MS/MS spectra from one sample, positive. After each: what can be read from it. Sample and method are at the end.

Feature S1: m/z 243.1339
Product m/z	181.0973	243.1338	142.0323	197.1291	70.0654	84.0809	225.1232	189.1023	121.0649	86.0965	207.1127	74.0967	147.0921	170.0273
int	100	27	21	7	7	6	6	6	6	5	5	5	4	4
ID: Ion formula C11H19N2O4+; adduct and structure open. Confidence 0.98. Elutes at 30 s.
Peaks:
243.1338 = C11H19N2O4+ precursor
225.1232 = C11H17N2O3+ (H2O lost)
207.1127 = C11H15N2O2+ (2 H2O lost)
197.1291 = C10H17N2O2+ (CH2O2 lost)
189.1023 = C11H13N2O+ (3 H2O lost)
181.0973 = C9H13N2O2+ (C2H6O2 lost)
147.0921 = C9H11N2+ (C2H8O4 lost)
121.0649 = C8H9O+
86.0965 = C5H12N+
84.0809 = C5H10N+
74.0967 = C4H12N+
70.0654 = C4H8N+

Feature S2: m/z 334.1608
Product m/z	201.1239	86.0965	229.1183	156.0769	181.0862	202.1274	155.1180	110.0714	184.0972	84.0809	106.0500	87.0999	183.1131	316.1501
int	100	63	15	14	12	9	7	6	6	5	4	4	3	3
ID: Ion C13H24N3O7+, likely [M+H]+ of C13H23N3O7; structure open. Confidence 1.00. Elutes at 30 s.
Peaks:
229.1183 = C10H17N2O4+
201.1239 = C9H17N2O3+
184.0972 = C9H14NO3+
181.0862 = C10H13O3+
156.0769 = C6H10N3O2+
155.1180 = C8H15N2O+
110.0714 = C5H8N3+
106.0500 = C3H8NO3+
86.0965 = C5H12N+
84.0809 = C5H10N+

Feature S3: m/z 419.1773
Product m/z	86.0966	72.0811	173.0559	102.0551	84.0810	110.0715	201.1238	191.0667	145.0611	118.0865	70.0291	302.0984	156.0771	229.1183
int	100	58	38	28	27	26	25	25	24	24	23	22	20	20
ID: Ion C16H27N4O9+, likely [M+H]+ of C16H26N4O9; structure open. Confidence 0.96. Elutes at 31 s.
Peaks:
302.0984 = C11H16N3O7+
229.1183 = C10H17N2O4+
201.1238 = C9H17N2O3+
191.0667 = C6H11N2O5+
173.0559 = C6H9N2O4+
156.0771 = C6H10N3O2+
145.0611 = C5H9N2O3+
118.0865 = C5H12NO2+
110.0715 = C5H8N3+
102.0551 = C4H8NO2+
86.0966 = C5H12N+
84.0810 = C5H10N+
72.0811 = C4H10N+
70.0291 = C3H4NO+

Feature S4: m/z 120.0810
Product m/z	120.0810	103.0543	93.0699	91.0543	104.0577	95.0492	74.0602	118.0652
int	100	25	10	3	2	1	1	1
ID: Ion formula C8H10N+; adduct and structure open. Possibly formed in the source. Confidence 1.00. Elutes at 31 s.
Peaks:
120.0810 = C8H10N+ precursor
103.0543 = C8H7+ (NH3 lost)
93.0699 = C7H9+ (HCN lost)
91.0543 = C7H7+ (CH3N lost)

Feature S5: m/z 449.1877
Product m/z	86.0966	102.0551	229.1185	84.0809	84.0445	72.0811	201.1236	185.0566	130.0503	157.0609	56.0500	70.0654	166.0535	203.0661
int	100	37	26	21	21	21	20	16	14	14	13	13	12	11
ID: Ion C17H29N4O10+, likely [M+H]+ of C17H28N4O10; structure open. Class: Polypeptides. Confidence 0.90. Elutes at 32 s.
Peaks:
229.1185 = C10H17N2O4+
203.0661 = C7H11N2O5+
201.1236 = C9H17N2O3+
185.0566 = C7H9N2O4+
166.0535 = C11H6N2+•
157.0609 = C6H9N2O3+
130.0503 = C5H8NO3+
102.0551 = C4H8NO2+
86.0966 = C5H12N+
84.0809 = C5H10N+
84.0445 = C4H6NO+
72.0811 = C4H10N+
70.0654 = C4H8N+
56.0500 = C3H6N+

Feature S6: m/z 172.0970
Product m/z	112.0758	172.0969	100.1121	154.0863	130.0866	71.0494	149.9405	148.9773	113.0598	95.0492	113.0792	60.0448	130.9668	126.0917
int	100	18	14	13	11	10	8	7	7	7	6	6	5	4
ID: Ion formula C8H14NO3+; adduct and structure open. Confidence 1.00. Elutes at 33 s.
Peaks:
172.0969 = C8H14NO3+ precursor
154.0863 = C8H12NO2+ (H2O lost)
130.0866 = C6H12NO2+ (C2H2O lost)
113.0598 = C6H9O2+ (C2H5NO lost)
112.0758 = C6H10NO+ (C2H4O2 lost)
100.1121 = C6H14N+ (C2O3 lost)
95.0492 = C6H7O+ (C2H7NO2 lost)
71.0494 = C4H7O+
60.0448 = C2H6NO+

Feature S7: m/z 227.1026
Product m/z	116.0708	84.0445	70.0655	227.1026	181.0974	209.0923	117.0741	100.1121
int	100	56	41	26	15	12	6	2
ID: C10H14N2O4, seen as [M+H]+. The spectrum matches PyroGlu-Pro, O=C1CCC(C(=O)N2CCCC2C(=O)O)N1 (MSI level 2). Class: Organic acids and derivatives > Carboxylic acids and derivatives. Elutes at 33 s.
Peaks:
227.1026 = C10H15N2O4+ precursor
209.0923 = C10H13N2O3+ (H2O lost)
181.0974 = C9H13N2O2+ (CH2O2 lost)
116.0708 = C5H10NO2+
84.0445 = C4H6NO+ (piece *C1CCC(=O)N1)
70.0655 = C4H8N+ pyrrolinium (proline/pyrrolidine immonium)

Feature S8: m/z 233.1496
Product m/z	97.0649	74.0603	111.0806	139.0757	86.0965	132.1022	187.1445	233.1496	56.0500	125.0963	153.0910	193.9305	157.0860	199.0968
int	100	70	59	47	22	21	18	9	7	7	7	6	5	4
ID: Ion C10H21N2O4+, likely [M+H]+ of C10H20N2O4; structure open. Class: Carboxylic acids and derivatives. Confidence 0.96. Elutes at 33 s.
Structure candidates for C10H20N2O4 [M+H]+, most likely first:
Thr-Ile, CCC(C)C(NC(=O)C(N)C(C)O)C(=O)O, p=7%
Threonylleucine, CC(C)CC(NC(=O)C(N)C(C)O)C(=O)O, p=6%
something else, p=87%
Peaks:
233.1496 = C10H21N2O4+ precursor
187.1445 = C9H19N2O2+ (CH2O2 lost)
157.0860 = C8H13O3+ (C2H8N2O lost)
153.0910 = C9H13O2+ (CH8N2O2 lost)
139.0757 = C8H11O2+ (C2H10N2O2 lost)
132.1022 = C6H14NO2+
125.0963 = C8H13O+
111.0806 = C7H11O+
97.0649 = C6H9O+
86.0965 = C5H12N+
74.0603 = C3H8NO+
56.0500 = C3H6N+

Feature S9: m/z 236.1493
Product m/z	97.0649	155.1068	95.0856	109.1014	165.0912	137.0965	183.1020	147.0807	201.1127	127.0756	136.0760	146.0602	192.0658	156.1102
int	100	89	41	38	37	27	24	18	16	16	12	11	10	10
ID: Ion C10H22NO5+, likely [M+NH4]+ of C10H18O5; structure open. Confidence 0.99. Elutes at 33 s.
Peaks:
201.1127 = C10H17O4+ (H2O + NH3 lost)
183.1020 = C10H15O3+ (2 H2O + NH3 lost)
165.0912 = C10H13O2+ (H9NO3 lost)
155.1068 = C9H15O2+ (CH7NO3 lost)
147.0807 = C10H11O+ (H11NO4 lost)
137.0965 = C9H13O+ (CH9NO4 lost)
127.0756 = C7H11O2+
109.1014 = C8H13+
97.0649 = C6H9O+
95.0856 = C7H11+

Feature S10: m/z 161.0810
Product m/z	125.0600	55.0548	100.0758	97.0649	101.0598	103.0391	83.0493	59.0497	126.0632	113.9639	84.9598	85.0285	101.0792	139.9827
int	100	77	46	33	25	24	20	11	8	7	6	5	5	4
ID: Ion C7H13O4+, likely [M+H]+ of C7H12O4; structure open. Confidence 0.99. Elutes at 34 s.
Peaks:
125.0600 = C7H9O2+ (2 H2O lost)
103.0391 = C4H7O3+ (C3H6O lost)
101.0598 = C5H9O2+ (C2H4O2 lost)
97.0649 = C6H9O+ (CH2O2 + H2O lost)
85.0285 = C4H5O2+ (C3H8O2 lost)
83.0493 = C5H7O+ (C2H6O3 lost)
59.0497 = C3H7O+
55.0548 = C4H7+

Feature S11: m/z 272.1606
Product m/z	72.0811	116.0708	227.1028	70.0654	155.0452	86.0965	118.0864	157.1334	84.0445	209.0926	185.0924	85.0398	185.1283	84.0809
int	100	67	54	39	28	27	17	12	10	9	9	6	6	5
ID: Ion C12H22N3O4+, likely [M+H]+ of C12H21N3O4; structure open. Confidence 0.95. Elutes at 35 s.
Peaks:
227.1028 = C10H15N2O4+ (C2H7N lost)
209.0926 = C10H13N2O3+ (C2H9NO lost)
185.1283 = C9H17N2O2+ (C3H5NO2 lost)
185.0924 = C8H13N2O3+ (C4H9NO lost)
157.1334 = C8H17N2O+
155.0452 = C6H7N2O3+
118.0864 = C5H12NO2+
116.0708 = C5H10NO2+
86.0965 = C5H12N+
85.0398 = C3H5N2O+
84.0809 = C5H10N+
84.0445 = C4H6NO+
72.0811 = C4H10N+
70.0654 = C4H8N+

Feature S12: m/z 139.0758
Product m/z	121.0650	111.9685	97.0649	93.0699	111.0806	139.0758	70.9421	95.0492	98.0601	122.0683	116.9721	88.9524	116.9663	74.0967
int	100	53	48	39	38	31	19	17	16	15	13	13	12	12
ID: Ion formula C8H11O2+; adduct and structure open. Confidence 0.93. Elutes at 36 s.
Peaks:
139.0758 = C8H11O2+ precursor
121.0650 = C8H9O+ (H2O lost)
111.0806 = C7H11O+ (CO lost)
97.0649 = C6H9O+ (C2H2O lost)
95.0492 = C6H7O+ (C2H4O lost)
93.0699 = C7H9+ (CH2O2 lost)

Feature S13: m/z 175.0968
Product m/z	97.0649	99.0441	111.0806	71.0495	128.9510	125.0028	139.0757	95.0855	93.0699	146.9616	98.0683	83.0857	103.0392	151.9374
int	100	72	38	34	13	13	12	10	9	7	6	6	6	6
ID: Ion formula C8H15O4+; adduct and structure open. Confidence 0.99. Elutes at 36 s.
Peaks:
139.0757 = C8H11O2+ (2 H2O lost)
111.0806 = C7H11O+ (CH2O2 + H2O lost)
103.0392 = C4H7O3+ (C4H8O lost)
99.0441 = C5H7O2+ (C3H8O2 lost)
97.0649 = C6H9O+ (C2H6O3 lost)
95.0855 = C7H11+ (CH4O4 lost)
93.0699 = C7H9+ (CH6O4 lost)
83.0857 = C6H11+ (C2H4O4 lost)
71.0495 = C4H7O+

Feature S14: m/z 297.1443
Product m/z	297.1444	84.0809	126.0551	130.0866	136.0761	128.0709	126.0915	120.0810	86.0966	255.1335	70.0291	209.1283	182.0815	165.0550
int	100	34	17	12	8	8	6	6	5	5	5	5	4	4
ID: Ion C14H21N2O5+, likely [M+H]+ of C14H20N2O5; structure open. Confidence 0.93. Elutes at 37 s.
Structure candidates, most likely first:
CC(=O)NC(CCCCn1cc(O)c(=O)cc1C)C(=O)O as [M+H]+ (in silico), p=7%
CC(=O)NC(CCCC[n+]1cc(O)cc(CO)c1)C(=O)O as [M]+, p=4%
CC(=O)NC(CCCCn1ccc(=O)c(O)c1C)C(=O)O as [M+H]+ (in silico), p=4%
something else, p=85%
Peaks:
297.1444 = C14H21N2O5+ precursor
255.1335 = C12H19N2O4+ (C2H2O lost)
209.1283 = C11H17N2O2+ (C3H4O3 lost)
182.0815 = C9H12NO3+
165.0550 = C9H9O3+
136.0761 = C8H10NO+
130.0866 = C6H12NO2+
128.0709 = C6H10NO2+
126.0915 = C7H12NO+
126.0551 = C6H8NO2+
120.0810 = C8H10N+
86.0966 = C5H12N+
84.0809 = C5H10N+
70.0291 = C3H4NO+

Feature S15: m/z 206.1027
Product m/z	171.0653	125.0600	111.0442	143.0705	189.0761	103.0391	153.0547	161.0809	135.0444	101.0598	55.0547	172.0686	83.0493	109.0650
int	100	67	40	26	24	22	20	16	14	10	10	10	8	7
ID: Ion C8H16NO5+, likely [M+NH4]+ of C8H12O5; structure open. Confidence 0.98. Elutes at 37 s.
Peaks:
189.0761 = C8H13O5+ (NH3 lost)
171.0653 = C8H11O4+ (H2O + NH3 lost)
161.0809 = C7H13O4+ (CH3NO lost)
153.0547 = C8H9O3+ (2 H2O + NH3 lost)
143.0705 = C7H11O3+ (CH5NO2 lost)
135.0444 = C8H7O2+ (H9NO3 lost)
125.0600 = C7H9O2+ (CH7NO3 lost)
111.0442 = C6H7O2+ (C2H9NO3 lost)
109.0650 = C7H9O+ (CH7NO4 lost)
103.0391 = C4H7O3+
101.0598 = C5H9O2+
83.0493 = C5H7O+
55.0547 = C4H7+

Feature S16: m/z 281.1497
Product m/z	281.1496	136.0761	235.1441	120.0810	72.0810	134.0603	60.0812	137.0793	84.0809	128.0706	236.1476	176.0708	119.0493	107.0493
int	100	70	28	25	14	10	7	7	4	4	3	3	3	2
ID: Ion formula C14H21N2O4+; adduct and structure open. Class: Carboxylic acids and derivatives. Confidence 1.00. Elutes at 38 s.
Structure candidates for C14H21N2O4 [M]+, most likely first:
C[N+](C)(C)CC(=O)NC(Cc1ccc(O)cc1)C(=O)O, p=30%
something else, p=70%
Peaks:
281.1496 = C14H21N2O4+ precursor
235.1441 = C13H19N2O2+ (CH2O2 lost)
176.0708 = C10H10NO2+
136.0761 = C8H10NO+
134.0603 = C8H8NO+
128.0706 = C6H10NO2+
120.0810 = C8H10N+
119.0493 = C8H7O+
84.0809 = C5H10N+
72.0810 = C4H10N+
60.0812 = C3H10N+

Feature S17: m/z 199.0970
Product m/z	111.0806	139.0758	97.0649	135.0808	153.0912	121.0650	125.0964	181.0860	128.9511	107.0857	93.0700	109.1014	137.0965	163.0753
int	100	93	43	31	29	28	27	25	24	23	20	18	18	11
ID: Ion formula C10H15O4+; adduct and structure open. Confidence 0.99. Elutes at 38 s.
Peaks:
181.0860 = C10H13O3+ (H2O lost)
163.0753 = C10H11O2+ (2 H2O lost)
153.0912 = C9H13O2+ (CH2O2 lost)
139.0758 = C8H11O2+ (C2H4O2 lost)
137.0965 = C9H13O+ (CH2O3 lost)
135.0808 = C9H11O+ (CH2O2 + H2O lost)
125.0964 = C8H13O+ (C2H2O3 lost)
121.0650 = C8H9O+ (C2H6O3 lost)
111.0806 = C7H11O+ (C3H4O3 lost)
109.1014 = C8H13+ (C2H2O4 lost)
107.0857 = C8H11+ (C2H4O4 lost)
97.0649 = C6H9O+
93.0700 = C7H9+

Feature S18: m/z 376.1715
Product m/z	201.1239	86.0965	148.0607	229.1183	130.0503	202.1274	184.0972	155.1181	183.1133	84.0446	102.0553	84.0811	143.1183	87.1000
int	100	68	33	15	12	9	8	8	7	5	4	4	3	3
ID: Ion C15H26N3O8+, likely [M+H]+ of C15H25N3O8; structure open. Confidence 0.98. Elutes at 39 s.
Structure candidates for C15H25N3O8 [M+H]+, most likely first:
Asp-Ile-Glu, CCC(C)C(NC(=O)C(N)CC(=O)O)C(=O)NC(CCC(=O)O)C(=O)O, p=7%
Asp-Leu-Glu, CC(C)CC(NC(=O)C(N)CC(=O)O)C(=O)NC(CCC(=O)O)C(=O)O, p=5%
something else, p=88%
Peaks:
229.1183 = C10H17N2O4+
201.1239 = C9H17N2O3+
184.0972 = C9H14NO3+
183.1133 = C9H15N2O2+
155.1181 = C8H15N2O+
148.0607 = C5H10NO4+
130.0503 = C5H8NO3+
102.0553 = C4H8NO2+
86.0965 = C5H12N+
84.0811 = C5H10N+
84.0446 = C4H6NO+

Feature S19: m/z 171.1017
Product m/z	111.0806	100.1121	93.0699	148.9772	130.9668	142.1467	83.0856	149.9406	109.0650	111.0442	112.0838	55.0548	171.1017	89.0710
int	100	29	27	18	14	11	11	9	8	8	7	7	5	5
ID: Ion C9H15O3+, likely [M+H]+ of C9H14O3; structure open. Confidence 0.93. Elutes at 41 s.
Peaks:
171.1017 = C9H15O3+ precursor
111.0806 = C7H11O+ (C2H4O2 lost)
111.0442 = C6H7O2+ (C3H8O lost)
109.0650 = C7H9O+ (C2H6O2 lost)
93.0699 = C7H9+ (C2H6O3 lost)
83.0856 = C6H11+ (C3H4O3 lost)
55.0548 = C4H7+

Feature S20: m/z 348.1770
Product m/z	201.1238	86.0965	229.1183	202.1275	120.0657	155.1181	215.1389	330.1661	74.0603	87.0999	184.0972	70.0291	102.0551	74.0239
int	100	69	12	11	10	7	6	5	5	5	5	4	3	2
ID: Ion C14H26N3O7+, likely [M+H]+ of C14H25N3O7; structure open. Confidence 1.00. Elutes at 43 s.
Structure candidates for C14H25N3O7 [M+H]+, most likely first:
Asp-Leu-Thr, CC(C)CC(NC(=O)C(N)CC(=O)O)C(=O)NC(C(=O)O)C(C)O, p=20%
Asp-Ile-Thr, CCC(C)C(NC(=O)C(N)CC(=O)O)C(=O)NC(C(=O)O)C(C)O, p=13%
something else, p=67%
Peaks:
330.1661 = C14H24N3O6+ (H2O lost)
229.1183 = C10H17N2O4+
215.1389 = C10H19N2O3+
201.1238 = C9H17N2O3+
184.0972 = C9H14NO3+
155.1181 = C8H15N2O+
120.0657 = C4H10NO3+
86.0965 = C5H12N+
74.0603 = C3H8NO+

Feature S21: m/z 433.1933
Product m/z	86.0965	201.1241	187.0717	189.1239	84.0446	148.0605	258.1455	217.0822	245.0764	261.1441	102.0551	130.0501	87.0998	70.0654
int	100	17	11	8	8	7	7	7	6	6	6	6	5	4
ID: Ion C17H29N4O9+, likely [M+H]+ of C17H28N4O9; structure open. Class: Polypeptides. Confidence 0.98. Elutes at 44 s.
Peaks:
261.1441 = C11H21N2O5+
258.1455 = C11H20N3O4+
245.0764 = C9H13N2O6+
217.0822 = C8H13N2O5+
201.1241 = C9H17N2O3+
189.1239 = C8H17N2O3+
187.0717 = C7H11N2O4+
148.0605 = C5H10NO4+
130.0501 = C5H8NO3+
102.0551 = C4H8NO2+
86.0965 = C5H12N+
84.0446 = C4H6NO+
70.0654 = C4H8N+

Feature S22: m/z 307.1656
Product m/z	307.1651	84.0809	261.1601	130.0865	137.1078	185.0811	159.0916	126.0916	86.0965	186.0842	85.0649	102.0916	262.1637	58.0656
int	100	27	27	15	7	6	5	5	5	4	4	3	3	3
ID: Ion formula C16H23N2O4+; adduct and structure open. Confidence 0.99. Elutes at 44 s.
Peaks:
307.1651 = C16H23N2O4+ precursor
261.1601 = C15H21N2O2+ (CH2O2 lost)
185.0811 = C9H13O4+
159.0916 = C10H11N2+
137.1078 = C8H13N2+
130.0865 = C6H12NO2+
126.0916 = C7H12NO+
102.0916 = C5H12NO+
86.0965 = C5H12N+
85.0649 = C5H9O+
84.0809 = C5H10N+
58.0656 = C3H8N+

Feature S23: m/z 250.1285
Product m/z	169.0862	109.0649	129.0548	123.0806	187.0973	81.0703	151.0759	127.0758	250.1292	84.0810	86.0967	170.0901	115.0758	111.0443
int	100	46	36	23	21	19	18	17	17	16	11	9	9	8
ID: Ion formula C10H20NO6+; adduct and structure open. Confidence 1.00. Elutes at 47 s.
Peaks:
250.1292 = C10H20NO6+ precursor
187.0973 = C9H15O4+ (CH5NO2 lost)
169.0862 = C9H13O3+ (CH7NO3 lost)
151.0759 = C9H11O2+ (CH9NO4 lost)
129.0548 = C6H9O3+
127.0758 = C7H11O2+
115.0758 = C6H11O2+
111.0443 = C6H7O2+
109.0649 = C7H9O+
81.0703 = C6H9+

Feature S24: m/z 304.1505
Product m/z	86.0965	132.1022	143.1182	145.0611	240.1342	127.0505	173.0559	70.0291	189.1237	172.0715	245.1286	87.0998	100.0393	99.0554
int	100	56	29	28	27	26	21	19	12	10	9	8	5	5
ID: Ion C12H22N3O6+, likely [M+H]+ of C12H21N3O6; structure open. Class: Polypeptides. Confidence 0.98. Elutes at 50 s.
Structure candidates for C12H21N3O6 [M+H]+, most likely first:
Asp-Gly-Leu, CC(C)CC(NC(=O)CNC(=O)C(N)CC(=O)O)C(=O)O, p=16%
Asp-Gly-Ile, CCC(C)C(NC(=O)CNC(=O)C(N)CC(=O)O)C(=O)O, p=9%
something else, p=75%
Peaks:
240.1342 = C11H18N3O3+ (CH2O2 + H2O lost)
189.1237 = C8H17N2O3+
173.0559 = C6H9N2O4+
172.0715 = C6H10N3O3+
145.0611 = C5H9N2O3+
143.1182 = C7H15N2O+
132.1022 = C6H14NO2+
127.0505 = C5H7N2O2+
100.0393 = C4H6NO2+
99.0554 = C4H7N2O+
86.0965 = C5H12N+
70.0291 = C3H4NO+

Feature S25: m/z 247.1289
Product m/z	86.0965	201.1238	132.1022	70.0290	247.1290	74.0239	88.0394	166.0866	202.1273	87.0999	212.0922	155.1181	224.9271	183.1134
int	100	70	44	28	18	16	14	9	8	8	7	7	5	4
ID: Ion C10H19N2O5+, likely [M+H]+ of C10H18N2O5; structure open. Confidence 0.97. Elutes at 52 s.
Structure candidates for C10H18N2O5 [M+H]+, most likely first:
beta-Aspartylleucine, CC(C)CC(NC(=O)CC(N)C(=O)O)C(=O)O, p=43%
Asp-Ile, CCC(C)C(NC(=O)C(N)CC(=O)O)C(=O)O, p=3%
something else, p=54%
Peaks:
247.1290 = C10H19N2O5+ precursor
212.0922 = C10H14NO4+ (H2O + NH3 lost)
201.1238 = C9H17N2O3+ (CH2O2 lost)
183.1134 = C9H15N2O2+ (CH2O2 + H2O lost)
166.0866 = C9H12NO2+ (CH7NO3 lost)
155.1181 = C8H15N2O+ (C2H4O4 lost)
132.1022 = C6H14NO2+
88.0394 = C3H6NO2+
86.0965 = C5H12N+
74.0239 = C2H4NO2+
70.0290 = C3H4NO+

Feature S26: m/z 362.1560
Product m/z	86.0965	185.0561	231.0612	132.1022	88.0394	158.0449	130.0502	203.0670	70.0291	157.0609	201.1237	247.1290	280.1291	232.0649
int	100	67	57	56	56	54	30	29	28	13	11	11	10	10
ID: Ion C14H24N3O8+, likely [M+H]+ of C14H23N3O8; structure open. Confidence 0.96. Elutes at 54 s.
Structure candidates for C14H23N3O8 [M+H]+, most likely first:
Asp-Asp-Ile, CCC(C)C(NC(=O)C(CC(=O)O)NC(=O)C(N)CC(=O)O)C(=O)O, p=12%
Asp-Asp-Leu, CC(C)CC(NC(=O)C(CC(=O)O)NC(=O)C(N)CC(=O)O)C(=O)O, p=11%
something else, p=77%
Peaks:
280.1291 = C13H18N3O4+ (CH6O4 lost)
247.1290 = C10H19N2O5+
231.0612 = C8H11N2O6+
203.0670 = C7H11N2O5+
201.1237 = C9H17N2O3+
185.0561 = C7H9N2O4+
158.0449 = C6H8NO4+
157.0609 = C6H9N2O3+
132.1022 = C6H14NO2+
130.0502 = C5H8NO3+
88.0394 = C3H6NO2+
86.0965 = C5H12N+
70.0291 = C3H4NO+

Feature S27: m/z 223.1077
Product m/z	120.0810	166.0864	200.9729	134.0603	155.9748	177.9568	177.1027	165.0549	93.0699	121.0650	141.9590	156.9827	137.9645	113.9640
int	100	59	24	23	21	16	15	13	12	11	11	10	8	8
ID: [M+H]+ of C11H14N2O3. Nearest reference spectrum Glycyl-L-phenylalanine, NCC(=O)NC(Cc1ccccc1)C(=O)O; the fit is partial, so an isomer is as likely. Class: Carboxylic acids and derivatives. Elutes at 56 s.
Peaks:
177.1027 = C10H13N2O+ (CH2O2 lost)
166.0864 = C9H12NO2+ (C2H3NO lost)
165.0549 = C9H9O3+ (C2H6N2 lost)
134.0603 = C8H8NO+ (C3H7NO2 lost)
121.0650 = C8H9O+
120.0810 = C8H10N+
93.0699 = C7H9+

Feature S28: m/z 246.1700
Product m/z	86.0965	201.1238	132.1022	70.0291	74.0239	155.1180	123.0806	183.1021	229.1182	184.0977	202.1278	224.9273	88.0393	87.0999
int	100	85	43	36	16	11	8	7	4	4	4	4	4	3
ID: Ion formula C12H24NO4+; adduct and structure open. Class: Carboxylic acids and derivatives. Confidence 0.99. Elutes at 58 s.
Peaks:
183.1021 = C10H15O3+ (C2H9NO lost)
132.1022 = C6H14NO2+
86.0965 = C5H12N+
74.0239 = C2H4NO2+
70.0291 = C3H4NO+

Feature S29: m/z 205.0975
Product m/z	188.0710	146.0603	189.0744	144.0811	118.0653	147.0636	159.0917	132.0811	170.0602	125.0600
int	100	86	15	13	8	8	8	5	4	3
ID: Putatively Tryptophan (C11H12N2O2, [M+H]+): NC(Cc1c[nH]c2ccccc12)C(=O)O The spectrum does not separate it from O=C(O)CNCc1c[nH]c2ccccc12. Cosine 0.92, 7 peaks. Elutes at 59 s.
Peaks:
188.0710 = C11H10NO2+ (NH3 lost)
170.0602 = C11H8NO+ (H2O + NH3 lost)
159.0917 = C10H11N2+ (CH2O2 lost)
146.0603 = C9H8NO+ (C2H5NO lost)
144.0811 = C10H10N+ (CH3NO2 lost)
132.0811 = C9H10N+ (C2H3NO2 lost)
118.0653 = C8H8N+ (C3H5NO2 lost)

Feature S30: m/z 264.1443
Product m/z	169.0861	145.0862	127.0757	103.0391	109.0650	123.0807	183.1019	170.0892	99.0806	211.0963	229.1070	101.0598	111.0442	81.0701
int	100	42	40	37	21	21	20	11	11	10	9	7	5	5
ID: Ion formula C11H22NO6+; adduct and structure open. Confidence 0.99. Elutes at 59 s.
Peaks:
229.1070 = C11H17O5+ (H2O + NH3 lost)
211.0963 = C11H15O4+ (2 H2O + NH3 lost)
183.1019 = C10H15O3+ (CH7NO3 lost)
169.0861 = C9H13O3+ (C2H9NO3 lost)
145.0862 = C7H13O3+
127.0757 = C7H11O2+
111.0442 = C6H7O2+
109.0650 = C7H9O+
103.0391 = C4H7O3+
101.0598 = C5H9O2+
99.0806 = C6H11O+
81.0701 = C6H9+

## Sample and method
Sample origin: Mus musculus
MS platform: Q Exactive
Treatment: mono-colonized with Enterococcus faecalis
Material: feces
Title: Mono-Colonized GF Reporter Mice
